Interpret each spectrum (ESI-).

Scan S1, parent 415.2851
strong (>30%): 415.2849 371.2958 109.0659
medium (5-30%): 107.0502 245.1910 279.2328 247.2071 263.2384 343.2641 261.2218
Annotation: Peaks explained: 371.2958 C25H39O2-, 279.2328 C18H31O2-, 247.2071 C17H27O-, 245.1910 C17H25O-, 109.0659 C7H9O-, 107.0502 C7H7O-. Ion C26H39O4-, likely [M-H]- of C26H40O4; structure open.

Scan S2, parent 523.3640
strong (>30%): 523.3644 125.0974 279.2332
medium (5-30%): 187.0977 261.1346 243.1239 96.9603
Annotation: The ion is C30H51O7-. Class: Glycerolipids.

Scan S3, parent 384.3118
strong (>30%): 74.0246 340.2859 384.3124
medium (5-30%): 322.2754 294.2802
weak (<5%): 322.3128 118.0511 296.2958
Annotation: The ion is C22H42NO4-. Class: Carboxylic acids and derivatives.

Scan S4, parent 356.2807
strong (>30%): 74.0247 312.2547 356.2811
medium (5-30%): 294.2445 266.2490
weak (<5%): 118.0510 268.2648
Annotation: Fragment formulas: 312.2547 C18H34NO3-, 294.2445 C18H32NO2-, 266.2490 C17H32NO-, 74.0247 C2H4NO2-. The ion is C20H38NO4-. Class: Carboxylic acids and derivatives.

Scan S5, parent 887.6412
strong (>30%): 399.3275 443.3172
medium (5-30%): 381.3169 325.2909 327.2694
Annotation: The ion is C56H87O8-.

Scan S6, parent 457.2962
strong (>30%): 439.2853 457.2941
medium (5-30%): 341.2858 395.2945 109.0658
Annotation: Fragments: 439.2853 C28H39O4-, 341.2858 C24H37O-, 109.0658 C7H9O-. Ion C28H41O5-, likely [M-H]- of C28H42O5; structure open.

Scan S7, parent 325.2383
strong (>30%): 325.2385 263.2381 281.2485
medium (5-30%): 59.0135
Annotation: Ion C19H33O4-, likely [M-H]- of C19H34O4; structure open.
Chance of each structure for C19H34O4 [M-H]-: Chaetomellic acid A, CCCCCCCCCCCCCCC(C(=O)O)=C(C)C(=O)O: 43%; other: 57%

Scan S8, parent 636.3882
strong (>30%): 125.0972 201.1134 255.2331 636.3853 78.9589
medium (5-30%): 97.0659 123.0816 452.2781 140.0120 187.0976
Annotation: Main product ions: 255.2331 C16H31O2-, 201.1134 C10H17O4-, 125.0972 C8H13O-, 123.0816 C8H11O-, 97.0659 C6H9O-, 78.9589 O3P-. Ion C31H59NO10P-, likely [M-H]- of C31H60NO10P; structure open. Class: Glycerophospholipids.
Chance of each structure for C31H60NO10P [M-H]-: CCCCCCCCCCCCCCCC(=O)OCC(COP(=O)(O)OCCN)OC(=O)CCCCCCCC(=O)OC (in silico): 11%; other: 89%

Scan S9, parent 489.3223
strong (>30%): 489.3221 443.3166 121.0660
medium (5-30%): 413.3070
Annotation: The ion is C29H45O6-. Class: Prenol lipids.

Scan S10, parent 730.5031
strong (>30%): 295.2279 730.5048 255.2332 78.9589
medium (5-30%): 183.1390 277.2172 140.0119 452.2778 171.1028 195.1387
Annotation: Lipid PE 34:2;O (C39H74NO9P, [M-H]-); chains and positions are not fixed.

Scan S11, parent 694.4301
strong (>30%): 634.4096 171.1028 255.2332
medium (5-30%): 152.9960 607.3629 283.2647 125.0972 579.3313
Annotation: The ion is C34H65NO11P-. Class: Glycerophospholipids.

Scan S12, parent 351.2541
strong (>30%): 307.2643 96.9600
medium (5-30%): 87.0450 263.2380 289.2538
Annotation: Fragment formulas: 307.2643 C20H35O2-, 263.2380 C18H31O-, 87.0450 C4H7O2-. Ion C21H35O4-, likely [M-H]- of C21H36O4; structure open.

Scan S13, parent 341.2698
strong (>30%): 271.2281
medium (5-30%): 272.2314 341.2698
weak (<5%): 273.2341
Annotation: Ion C20H37O4-, likely [M-H]- of C20H38O4; structure open. Class: Fatty Acyls.
Chance of each structure for C20H38O4 [M-H]-: CCCCCCCCCCCCCCC(OC(=O)CCC)C(=O)O (in silico): 15%; 3-butanoyloxyhexadecanoic acid, CCCCCCCCCCCCCC(CC(=O)O)OC(=O)CCC: 7%; 16-butanoyloxyhexadecanoic acid, CCCC(=O)OCCCCCCCCCCCCCCCC(=O)O: 6%; other: 72%

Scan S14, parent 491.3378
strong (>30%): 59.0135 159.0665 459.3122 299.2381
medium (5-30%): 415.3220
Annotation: Fragment formulas: 459.3122 C28H43O5-, 415.3220 C27H43O3-, 299.2381 C21H31O-, 159.0665 C7H11O4-, 59.0135 C2H3O2-. Ion formula probably C29H47O6-.

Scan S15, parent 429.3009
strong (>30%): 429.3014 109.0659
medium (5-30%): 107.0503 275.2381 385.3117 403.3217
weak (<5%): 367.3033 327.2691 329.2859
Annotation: Assigned ions: 385.3117 C26H41O2-, 275.2381 C19H31O-, 109.0659 C7H9O-, 107.0503 C7H7O-. The ion is C27H41O4-.

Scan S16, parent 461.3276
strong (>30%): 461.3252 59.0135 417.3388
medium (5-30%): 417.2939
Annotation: Main product ions: 417.3388 C27H45O3-, 59.0135 C2H3O2-. The ion is C28H45O5-.

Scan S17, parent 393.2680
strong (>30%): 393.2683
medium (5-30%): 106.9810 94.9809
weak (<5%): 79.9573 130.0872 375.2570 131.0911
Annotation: Ion C20H41O5S-, likely [M-H]- of C20H42O5S; structure open.
Chance of each structure for C20H42O5S [M-H]-: 2-(2-hexadecoxyethoxy)ethanesulfonic acid, CCCCCCCCCCCCCCCCOCCOCCS(=O)(=O)O: 18%; other: 82%

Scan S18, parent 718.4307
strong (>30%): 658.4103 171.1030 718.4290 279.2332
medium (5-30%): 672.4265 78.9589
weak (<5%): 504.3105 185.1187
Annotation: The ion is C36H65NO11P-. Class: Glycerophospholipids.

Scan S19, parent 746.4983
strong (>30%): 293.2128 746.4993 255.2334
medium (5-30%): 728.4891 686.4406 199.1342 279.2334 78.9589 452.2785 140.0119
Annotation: Lipid PE 34:2;O2 (C39H74NO10P, [M-H]-); chains and positions are not fixed.

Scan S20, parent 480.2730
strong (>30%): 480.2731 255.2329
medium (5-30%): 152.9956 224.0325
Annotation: Ion C22H43NO8P-, likely [M-H]- of C22H44NO8P; structure open. Class: Glycerophospholipids.
Chance of each structure for C22H44NO8P [M-H]-: CCCCCCCCCCCCCCCC(=O)OCC(O)COP(=O)(O)OCCNC=O (in silico): 10%; CCCCCCCCCCCCCCCC(=O)OCC(COP(=O)(O)OCCN)OC=O (in silico): 7%; other: 83%

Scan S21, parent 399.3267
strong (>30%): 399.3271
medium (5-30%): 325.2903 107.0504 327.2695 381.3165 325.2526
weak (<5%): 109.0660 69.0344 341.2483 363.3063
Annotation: Fragment formulas: 325.2903 C24H37-, 107.0504 C7H7O-. The ion is C27H43O2-. Class: Steroids and steroid derivatives.

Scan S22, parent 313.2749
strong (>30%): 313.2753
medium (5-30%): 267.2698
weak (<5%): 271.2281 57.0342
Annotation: The ion is C19H37O3-. Class: Fatty Acyls.

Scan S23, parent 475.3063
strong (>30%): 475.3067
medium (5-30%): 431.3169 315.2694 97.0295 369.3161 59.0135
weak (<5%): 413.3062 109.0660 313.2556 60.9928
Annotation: Assigned ions: 431.3169 C27H43O4-, 315.2694 C22H35O-. The ion is C28H43O6-.

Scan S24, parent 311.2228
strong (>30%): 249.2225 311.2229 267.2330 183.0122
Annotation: Ion C18H31O4-, likely [M-H]- of C18H32O4; structure open.

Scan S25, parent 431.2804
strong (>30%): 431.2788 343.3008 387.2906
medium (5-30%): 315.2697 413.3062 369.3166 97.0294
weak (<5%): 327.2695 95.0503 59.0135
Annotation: Main product ions: 387.2906 C25H39O3-, 343.3008 C24H39O-, 327.2695 C23H35O-, 315.2697 C22H35O-, 97.0294 C5H5O2-, 95.0503 C6H7O-. The ion is C26H39O5-.

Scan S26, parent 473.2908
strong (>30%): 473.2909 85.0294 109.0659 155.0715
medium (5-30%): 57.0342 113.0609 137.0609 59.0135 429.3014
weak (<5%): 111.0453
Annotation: The ion is C28H41O6-. Class: Organooxygen compounds.

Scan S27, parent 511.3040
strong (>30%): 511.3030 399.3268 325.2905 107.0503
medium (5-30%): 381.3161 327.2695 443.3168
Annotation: Ion C29H44NaO6-, likely [M-H+HCOONa]- of C28H44O4; structure open. Class: Steroids and steroid derivatives. Another ion of the same compound would help confirm this.

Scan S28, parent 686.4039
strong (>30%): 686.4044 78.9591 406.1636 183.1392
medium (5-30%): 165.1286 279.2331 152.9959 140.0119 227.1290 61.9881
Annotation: Assigned ions: 406.1636 C17H29NO8P-, 183.1392 C11H19O2-, 165.1286 C11H17O-, 78.9591 O3P-. The ion is C35H61NO10P-. Class: Glycerophospholipids.

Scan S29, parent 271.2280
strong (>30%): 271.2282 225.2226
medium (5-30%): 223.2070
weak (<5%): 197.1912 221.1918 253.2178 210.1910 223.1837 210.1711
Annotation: The ion is C16H31O3-. Class: Fatty Acyls.

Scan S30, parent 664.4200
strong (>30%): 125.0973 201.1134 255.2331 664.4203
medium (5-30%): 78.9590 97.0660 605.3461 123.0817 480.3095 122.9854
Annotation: Fragments: 255.2331 C16H31O2-, 201.1134 C10H17O4-, 125.0973 C8H13O-. The ion is C33H63NO10P-. Class: Glycerophospholipids.
